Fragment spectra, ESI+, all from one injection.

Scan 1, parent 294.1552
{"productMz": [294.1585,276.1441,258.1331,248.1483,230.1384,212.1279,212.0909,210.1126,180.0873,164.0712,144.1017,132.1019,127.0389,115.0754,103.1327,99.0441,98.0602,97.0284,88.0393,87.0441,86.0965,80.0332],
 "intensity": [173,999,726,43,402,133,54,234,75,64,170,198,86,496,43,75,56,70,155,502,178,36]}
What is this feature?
Likely formula C12H23NO7 ([M+H]+, ion C12H24NO7+). Likely class: Carboxylic acids and derivatives. RT 28 s.
Assigned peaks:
- 86.0965 C5H12N+
- 87.0441 C4H7O2+
- 88.0393 C3H6NO2+
- 97.0284 C5H5O2+
- 98.0602 C5H8NO+
- 99.0441 C5H7O2+
- 115.0754 C6H11O2+
- 127.0389 C6H7O3+
- 132.1019 C6H14NO2+
- 144.1017 C7H14NO2+
- 164.0712 C9H10NO2+
- 180.0873 C6H14NO5+
- 210.1126 C11H16NO3+
- 212.0909 C10H14NO4+
- 212.1279 C11H18NO3+
- 230.1384 C11H20NO4+
- 248.1483 C11H22NO5+
- 258.1331 C12H20NO5+
- 276.1441 C12H22NO6+

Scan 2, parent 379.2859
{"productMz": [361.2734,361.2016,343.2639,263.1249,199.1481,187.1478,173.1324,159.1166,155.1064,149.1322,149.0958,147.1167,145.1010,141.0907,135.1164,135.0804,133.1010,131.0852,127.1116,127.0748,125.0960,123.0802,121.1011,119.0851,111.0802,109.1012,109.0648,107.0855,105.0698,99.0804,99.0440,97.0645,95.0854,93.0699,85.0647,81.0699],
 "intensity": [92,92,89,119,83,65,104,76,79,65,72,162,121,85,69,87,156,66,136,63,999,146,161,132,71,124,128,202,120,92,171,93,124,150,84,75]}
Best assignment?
C23H39O4+ fits the precursor and fragments; [M+H]+ of C23H38O4. Structure not assigned. RT 230 s.
Assigned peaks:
- 81.0699 C6H9+
- 85.0647 C5H9O+
- 93.0699 C7H9+
- 95.0854 C7H11+
- 97.0645 C6H9O+
- 99.0440 C5H7O2+
- 99.0804 C6H11O+
- 105.0698 C8H9+
- 107.0855 C8H11+
- 109.0648 C7H9O+
- 109.1012 C8H13+
- 111.0802 C7H11O+
- 119.0851 C9H11+
- 121.1011 C9H13+
- 123.0802 C8H11O+
- 127.0748 C7H11O2+
- 127.1116 C8H15O+
- 131.0852 C10H11+
- 133.1010 C10H13+
- 135.0804 C9H11O+
- 135.1164 C10H15+
- 141.0907 C8H13O2+
- 145.1010 C11H13+
- 147.1167 C11H15+
- 149.0958 C10H13O+
- 149.1322 C11H17+
- 155.1064 C9H15O2+
- 159.1166 C12H15+
- 173.1324 C13H17+
- 187.1478 C14H19+
- 199.1481 C15H19+
- 343.2639 C23H35O2+
- 361.2734 C23H37O3+

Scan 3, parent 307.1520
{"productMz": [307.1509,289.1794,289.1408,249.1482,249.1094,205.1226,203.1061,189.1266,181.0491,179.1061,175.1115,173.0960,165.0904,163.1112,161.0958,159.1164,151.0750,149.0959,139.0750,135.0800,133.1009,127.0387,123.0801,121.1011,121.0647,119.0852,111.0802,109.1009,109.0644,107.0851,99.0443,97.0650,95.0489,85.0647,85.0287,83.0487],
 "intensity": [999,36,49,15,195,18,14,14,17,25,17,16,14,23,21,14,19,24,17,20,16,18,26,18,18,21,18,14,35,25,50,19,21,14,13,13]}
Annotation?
Likely formula C15H24O5 ([M+Na]+, ion C15H24NaO5+). RT 165 s.
Assigned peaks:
- 83.0487 C5H7O+
- 85.0287 C4H5O2+
- 85.0647 C5H9O+
- 95.0489 C6H7O+
- 97.0650 C6H9O+
- 99.0443 C5H7O2+
- 107.0851 C8H11+
- 109.0644 C7H9O+
- 109.1009 C8H13+
- 111.0802 C7H11O+
- 119.0852 C9H11+
- 121.0647 C8H9O+
- 121.1011 C9H13+
- 123.0801 C8H11O+
- 127.0387 C6H7O3+
- 133.1009 C10H13+
- 135.0800 C9H11O+
- 139.0750 C8H11O2+
- 149.0959 C10H13O+
- 151.0750 C9H11O2+
- 159.1164 C12H15+
- 161.0958 C11H13O+
- 163.1112 C11H15O+
- 165.0904 C10H13O2+
- 173.0960 C12H13O+
- 175.1115 C12H15O+
- 179.1061 C11H15O2+
- 181.0491 C9H9O4+
- 189.1266 C13H17O+
- 203.1061 C13H15O2+
- 205.1226 C13H17O2+
- 249.1094 C12H18NaO4+
- 249.1482 C15H21O3+
- 289.1408 C15H22NaO4+
- 307.1509 C15H24NaO5+ precursor

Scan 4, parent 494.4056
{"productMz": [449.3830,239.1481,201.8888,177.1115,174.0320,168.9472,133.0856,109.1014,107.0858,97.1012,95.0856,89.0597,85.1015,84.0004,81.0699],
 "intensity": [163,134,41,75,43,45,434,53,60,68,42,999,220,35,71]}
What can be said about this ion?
Likely formula C26H52O7 ([M+NH4]+, ion C26H56NO7+). RT 481 s.
Assigned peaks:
- 81.0699 C6H9+
- 85.1015 C6H13+
- 95.0856 C7H11+
- 97.1012 C7H13+
- 107.0858 C8H11+
- 109.1014 C8H13+
- 239.1481 C10H23O6+
- 449.3830 C25H53O6+

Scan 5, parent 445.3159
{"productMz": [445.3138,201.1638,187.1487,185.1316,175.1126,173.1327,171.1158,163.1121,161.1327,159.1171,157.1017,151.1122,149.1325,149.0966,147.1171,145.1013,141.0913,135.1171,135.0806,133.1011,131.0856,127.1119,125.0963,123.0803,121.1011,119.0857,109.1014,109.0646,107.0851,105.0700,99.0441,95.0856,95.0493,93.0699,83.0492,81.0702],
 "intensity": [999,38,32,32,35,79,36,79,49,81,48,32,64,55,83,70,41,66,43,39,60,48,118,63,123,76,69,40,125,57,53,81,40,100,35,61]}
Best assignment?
Best ion formula, uncertain: C24H45O7+. Another ion of the same compound would help confirm this. RT 355 s.
Assigned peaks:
- 81.0702 C6H9+
- 83.0492 C5H7O+
- 93.0699 C7H9+
- 95.0493 C6H7O+
- 95.0856 C7H11+
- 99.0441 C5H7O2+
- 105.0700 C8H9+
- 107.0851 C8H11+
- 109.0646 C7H9O+
- 109.1014 C8H13+
- 119.0857 C9H11+
- 121.1011 C9H13+
- 123.0803 C8H11O+
- 127.1119 C8H15O+
- 131.0856 C10H11+
- 133.1011 C10H13+
- 135.0806 C9H11O+
- 135.1171 C10H15+
- 141.0913 C8H13O2+
- 145.1013 C11H13+
- 147.1171 C11H15+
- 149.0966 C10H13O+
- 149.1325 C11H17+
- 151.1122 C10H15O+
- 157.1017 C12H13+
- 159.1171 C12H15+
- 161.1327 C12H17+
- 163.1121 C11H15O+
- 171.1158 C13H15+
- 173.1327 C13H17+
- 175.1126 C12H15O+
- 185.1316 C14H17+
- 187.1487 C14H19+
- 201.1638 C15H21+
- 445.3138 C24H45O7+ precursor

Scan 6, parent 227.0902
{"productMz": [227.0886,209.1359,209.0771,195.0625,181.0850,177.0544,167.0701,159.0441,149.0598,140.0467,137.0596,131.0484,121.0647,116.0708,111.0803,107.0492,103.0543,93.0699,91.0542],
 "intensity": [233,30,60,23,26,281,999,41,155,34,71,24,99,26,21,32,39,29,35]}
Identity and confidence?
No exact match. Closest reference: a known compound, COCC(=O)c1c(O)cc(O)cc1O ([M+H]+ 199.0601), shifted by +28.0313 (+C2H4). That gives C11H14O5 ([M+H]+). The scaffold is a hypothesis. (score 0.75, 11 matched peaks). RT 30 s.
Assigned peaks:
- 93.0699 C7H9+
- 107.0492 C7H7O+
- 111.0803 C7H11O+
- 121.0647 C8H9O+
- 149.0598 C9H9O2+
- 167.0701 C9H11O3+
- 177.0544 C10H9O3+
- 181.0850 C10H13O3+
- 227.0886 C11H15O5+ precursor

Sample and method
Species named by the depositors: Homo sapiens
MS platform: Q Exactive
Study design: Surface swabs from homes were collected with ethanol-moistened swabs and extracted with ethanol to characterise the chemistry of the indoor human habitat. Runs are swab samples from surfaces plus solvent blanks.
Material: surface swab
Extract: ethanol
Setting: house
Dataset: Homechem LCMS data
Repository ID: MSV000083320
